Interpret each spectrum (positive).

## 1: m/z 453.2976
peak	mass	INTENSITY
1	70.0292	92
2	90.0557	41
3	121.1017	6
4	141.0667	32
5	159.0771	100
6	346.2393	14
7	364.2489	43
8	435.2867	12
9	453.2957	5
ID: The ion is C24H41N2O6+. Class: Carboxylic acids and derivatives. RT 677 s.
Fragment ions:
- m/z 70.0292 C3H4NO+
- m/z 90.0557 C3H8NO2+
- m/z 121.1017 C9H13+
- m/z 141.0667 C6H9N2O2+
- m/z 159.0771 C6H11N2O3+
- m/z 346.2393 C21H32NO3+
- m/z 364.2489 C21H34NO4+ (C3H7NO2 lost)
- m/z 435.2867 C24H39N2O5+ (H2O lost)
- m/z 453.2957 precursor

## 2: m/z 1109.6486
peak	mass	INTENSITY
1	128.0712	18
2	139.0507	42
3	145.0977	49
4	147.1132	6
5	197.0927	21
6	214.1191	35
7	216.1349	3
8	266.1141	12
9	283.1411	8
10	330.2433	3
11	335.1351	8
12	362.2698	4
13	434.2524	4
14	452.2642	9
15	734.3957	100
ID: No confident match or formula. RT 578 s.

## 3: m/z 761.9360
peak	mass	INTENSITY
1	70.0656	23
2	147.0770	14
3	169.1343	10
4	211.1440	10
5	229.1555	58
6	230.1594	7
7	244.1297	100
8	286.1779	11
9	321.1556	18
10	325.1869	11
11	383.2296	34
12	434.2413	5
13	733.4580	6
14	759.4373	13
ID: Unassigned. RT 454 s.

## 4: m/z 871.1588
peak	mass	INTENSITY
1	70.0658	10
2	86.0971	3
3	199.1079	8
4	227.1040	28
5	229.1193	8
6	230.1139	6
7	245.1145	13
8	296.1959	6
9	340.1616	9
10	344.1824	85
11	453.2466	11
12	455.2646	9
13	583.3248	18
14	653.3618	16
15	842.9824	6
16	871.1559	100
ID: Unknown. RT 473 s.

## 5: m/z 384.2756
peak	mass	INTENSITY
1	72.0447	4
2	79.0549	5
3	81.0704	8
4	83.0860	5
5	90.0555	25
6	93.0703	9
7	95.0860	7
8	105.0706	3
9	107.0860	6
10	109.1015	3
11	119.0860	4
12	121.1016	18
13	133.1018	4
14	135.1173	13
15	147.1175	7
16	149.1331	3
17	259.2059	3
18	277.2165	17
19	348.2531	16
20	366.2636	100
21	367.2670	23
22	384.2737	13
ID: The ion is C21H38NO5+. RT 624 s.
Fragment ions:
- m/z 72.0447 C3H6NO+
- m/z 79.0549 C6H7+
- m/z 81.0704 C6H9+
- m/z 83.0860 C6H11+
- m/z 90.0555 C3H8NO2+
- m/z 93.0703 C7H9+
- m/z 95.0860 C7H11+
- m/z 107.0860 C8H11+
- m/z 121.1016 C9H13+
- m/z 135.1173 C10H15+
- m/z 147.1175 C11H15+
- m/z 277.2165 C18H29O2+
- m/z 348.2531 C21H34NO3+ (2 H2O lost)
- m/z 366.2636 C21H36NO4+ (H2O lost)
- m/z 384.2737 precursor

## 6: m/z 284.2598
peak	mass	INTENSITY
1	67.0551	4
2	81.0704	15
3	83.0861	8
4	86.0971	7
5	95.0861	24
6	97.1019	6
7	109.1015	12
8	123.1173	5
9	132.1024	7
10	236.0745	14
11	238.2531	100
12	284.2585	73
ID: Likely formula C17H33NO2 ([M+H]+, ion C17H34NO2+). RT 628 s.
Fragment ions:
- m/z 67.0551 C5H7+
- m/z 81.0704 C6H9+
- m/z 83.0861 C6H11+
- m/z 86.0971 C5H12N+
- m/z 95.0861 C7H11+
- m/z 97.1019 C7H13+
- m/z 109.1015 C8H13+
- m/z 123.1173 C9H15+
- m/z 132.1024 C6H14NO2+
- m/z 238.2531 C16H32N+ (CH2O2 lost)
- m/z 284.2585 precursor
Possible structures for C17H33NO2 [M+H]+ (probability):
- 0.09 CCCCCCCCCCCC1CCCC(C(=O)O)N1 (in silico)
- 0.08 CCCCCCC=CCCCCCCCC(N)C(=O)O (in silico)
- 0.08 5-dodecylpyrrolidine-2-carboxylic acid, CCCCCCCCCCCCC1CCC(C(=O)O)N1
- 0.75 something else

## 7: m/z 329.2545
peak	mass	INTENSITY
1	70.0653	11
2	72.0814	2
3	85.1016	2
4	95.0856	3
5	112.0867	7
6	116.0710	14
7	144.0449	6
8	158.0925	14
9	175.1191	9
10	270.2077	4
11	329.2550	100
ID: Likely formula C16H32N4O3 ([M+H]+, ion C16H33N4O3+). Class: Carboxylic acids and derivatives. RT 436 s.
Fragment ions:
- m/z 70.0653 C4H8N+
- m/z 72.0814 C4H10N+
- m/z 85.1016 C6H13+
- m/z 95.0856 C7H11+
- m/z 112.0867 C5H10N3+
- m/z 116.0710 C5H10NO2+
- m/z 144.0449 C9H6NO+
- m/z 158.0925 C6H12N3O2+
- m/z 175.1191 C6H15N4O2+
- m/z 270.2077 C15H28NO3+ (CH5N3 lost)
- m/z 329.2550 precursor

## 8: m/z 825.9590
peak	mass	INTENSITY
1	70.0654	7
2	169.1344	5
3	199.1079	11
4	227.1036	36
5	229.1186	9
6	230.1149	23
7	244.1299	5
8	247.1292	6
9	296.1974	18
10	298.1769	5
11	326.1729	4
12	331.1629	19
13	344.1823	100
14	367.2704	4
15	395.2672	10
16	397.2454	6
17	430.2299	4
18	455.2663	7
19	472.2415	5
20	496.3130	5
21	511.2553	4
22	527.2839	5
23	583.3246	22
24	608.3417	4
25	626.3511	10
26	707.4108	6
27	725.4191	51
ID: No annotation. RT 434 s.

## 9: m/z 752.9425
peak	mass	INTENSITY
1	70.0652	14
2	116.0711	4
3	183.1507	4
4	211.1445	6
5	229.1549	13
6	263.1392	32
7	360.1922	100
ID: No annotation. RT 440 s.

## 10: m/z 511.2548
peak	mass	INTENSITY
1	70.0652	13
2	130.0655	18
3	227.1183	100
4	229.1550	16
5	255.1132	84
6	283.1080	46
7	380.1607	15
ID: Likely formula C27H34N4O6 ([M+H]+, ion C27H35N4O6+). RT 432 s.
Fragment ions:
- m/z 70.0652 C4H8N+
- m/z 130.0655 C9H8N+
- m/z 227.1183 C14H15N2O+
- m/z 229.1550 C11H21N2O3+
- m/z 255.1132 C15H15N2O2+
- m/z 283.1080 C16H15N2O3+

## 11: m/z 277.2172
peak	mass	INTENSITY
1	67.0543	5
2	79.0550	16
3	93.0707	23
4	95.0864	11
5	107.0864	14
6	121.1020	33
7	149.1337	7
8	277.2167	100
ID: The ion is C18H29O2+. Class: Fatty Acyls. RT 705 s.
Fragment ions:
- m/z 67.0543 C5H7+
- m/z 79.0550 C6H7+
- m/z 93.0707 C7H9+
- m/z 95.0864 C7H11+
- m/z 107.0864 C8H11+
- m/z 121.1020 C9H13+
- m/z 149.1337 C11H17+
- m/z 277.2167 precursor

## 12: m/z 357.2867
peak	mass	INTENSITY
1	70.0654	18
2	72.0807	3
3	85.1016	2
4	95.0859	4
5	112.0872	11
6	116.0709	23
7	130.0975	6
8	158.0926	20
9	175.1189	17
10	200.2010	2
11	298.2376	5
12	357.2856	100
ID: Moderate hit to Arg-C12:0, CCCCCCCCCCCC(=O)NC(CCCN=C(N)N)C(=O)O; C18H36N4O3 as [M+H]+. The formula is firmer than the structure. The spectrum does not place double bonds or branches. RT 538 s.
Fragment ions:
- m/z 70.0654 C4H8N+
- m/z 72.0807 C4H10N+
- m/z 85.1016 C6H13+
- m/z 95.0859 C7H11+
- m/z 112.0872 C5H10N3+
- m/z 116.0709 C5H10NO2+
- m/z 130.0975 C5H12N3O+
- m/z 158.0926 C6H12N3O2+
- m/z 175.1189 C6H15N4O2+
- m/z 200.2010 C12H26NO+
- m/z 298.2376 C17H32NO3+ (CH5N3 lost)
- m/z 357.2856 precursor

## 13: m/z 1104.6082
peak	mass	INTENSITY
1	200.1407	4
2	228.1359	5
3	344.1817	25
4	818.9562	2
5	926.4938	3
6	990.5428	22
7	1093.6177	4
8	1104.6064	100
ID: No annotation. RT 469 s.

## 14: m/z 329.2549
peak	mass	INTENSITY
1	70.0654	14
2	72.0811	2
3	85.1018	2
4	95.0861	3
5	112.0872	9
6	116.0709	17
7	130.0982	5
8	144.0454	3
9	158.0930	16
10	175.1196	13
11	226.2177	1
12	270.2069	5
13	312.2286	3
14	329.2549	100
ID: Formula C16H32N4O3, ion [M+H]+. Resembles C10:0 N-Acyl Arginine (CCCCCCCCCC(=O)NC(CCCN=C(N)N)C(=O)O) but not peak for peak; possibly an isomer. RT 439 s.
Fragment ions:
- m/z 70.0654 C4H8N+
- m/z 72.0811 C4H10N+
- m/z 85.1018 C6H13+
- m/z 95.0861 C7H11+
- m/z 112.0872 C5H10N3+
- m/z 116.0709 C5H10NO2+
- m/z 130.0982 C5H12N3O+
- m/z 158.0930 C6H12N3O2+
- m/z 175.1196 C6H15N4O2+
- m/z 226.2177 C14H28NO+
- m/z 270.2069 C15H28NO3+ (CH5N3 lost)
- m/z 312.2286 C16H30N3O3+ (NH3 lost)
- m/z 329.2549 precursor

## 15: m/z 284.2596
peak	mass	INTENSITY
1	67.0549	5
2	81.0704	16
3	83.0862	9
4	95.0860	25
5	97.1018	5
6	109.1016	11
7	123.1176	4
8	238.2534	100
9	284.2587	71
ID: Likely formula C17H33NO2 ([M+H]+, ion C17H34NO2+). RT 631 s.
Fragment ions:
- m/z 67.0549 C5H7+
- m/z 81.0704 C6H9+
- m/z 83.0862 C6H11+
- m/z 95.0860 C7H11+
- m/z 97.1018 C7H13+
- m/z 109.1016 C8H13+
- m/z 238.2534 C16H32N+ (CH2O2 lost)
- m/z 284.2587 precursor
Possible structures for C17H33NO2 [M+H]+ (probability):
- 0.09 CCCCCCCCCCCC1CCCC(C(=O)O)N1 (in silico)
- 0.08 CCCCCCC=CCCCCCCCC(N)C(=O)O (in silico)
- 0.08 5-dodecylpyrrolidine-2-carboxylic acid, CCCCCCCCCCCCC1CCC(C(=O)O)N1
- 0.75 something else

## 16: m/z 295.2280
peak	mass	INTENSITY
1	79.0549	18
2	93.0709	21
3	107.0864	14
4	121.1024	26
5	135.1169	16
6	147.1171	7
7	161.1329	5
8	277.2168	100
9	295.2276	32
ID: Likely formula C18H30O3 ([M+H]+, ion C18H31O3+). Class: Fatty Acyls. RT 705 s.
Fragment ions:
- m/z 79.0549 C6H7+
- m/z 93.0709 C7H9+
- m/z 107.0864 C8H11+
- m/z 121.1024 C9H13+
- m/z 135.1169 C10H15+
- m/z 147.1171 C11H15+
- m/z 161.1329 C12H17+
- m/z 277.2168 C18H29O2+ (H2O lost)
- m/z 295.2276 precursor

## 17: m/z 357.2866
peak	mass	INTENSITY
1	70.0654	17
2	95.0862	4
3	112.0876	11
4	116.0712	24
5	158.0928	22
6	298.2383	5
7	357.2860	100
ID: Likely formula C18H36N4O3 ([M+H]+, ion C18H37N4O3+). RT 537 s.
Fragment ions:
- m/z 70.0654 C4H8N+
- m/z 95.0862 C7H11+
- m/z 112.0876 C5H10N3+
- m/z 116.0712 C5H10NO2+
- m/z 158.0928 C6H12N3O2+
- m/z 298.2383 C17H32NO3+ (CH5N3 lost)
- m/z 357.2860 precursor

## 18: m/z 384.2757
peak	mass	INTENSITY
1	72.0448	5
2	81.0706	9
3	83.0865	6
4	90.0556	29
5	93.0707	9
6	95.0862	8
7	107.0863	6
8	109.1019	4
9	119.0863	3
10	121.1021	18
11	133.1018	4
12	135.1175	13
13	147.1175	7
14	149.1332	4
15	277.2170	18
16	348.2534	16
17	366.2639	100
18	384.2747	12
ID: The ion is C21H38NO5+. RT 622 s.
Fragment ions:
- m/z 72.0448 C3H6NO+
- m/z 81.0706 C6H9+
- m/z 83.0865 C6H11+
- m/z 90.0556 C3H8NO2+
- m/z 93.0707 C7H9+
- m/z 95.0862 C7H11+
- m/z 107.0863 C8H11+
- m/z 121.1021 C9H13+
- m/z 135.1175 C10H15+
- m/z 147.1175 C11H15+
- m/z 277.2170 C18H29O2+
- m/z 348.2534 C21H34NO3+ (2 H2O lost)
- m/z 366.2639 C21H36NO4+ (H2O lost)
- m/z 384.2747 precursor

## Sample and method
Organism: Burkholderia cenocepacia
Mass spectrometer: impact II
Strain: J21315
Medium: LB
Treatment: untreated control
Extract: solid-phase extraction
Time: 48 h
Title: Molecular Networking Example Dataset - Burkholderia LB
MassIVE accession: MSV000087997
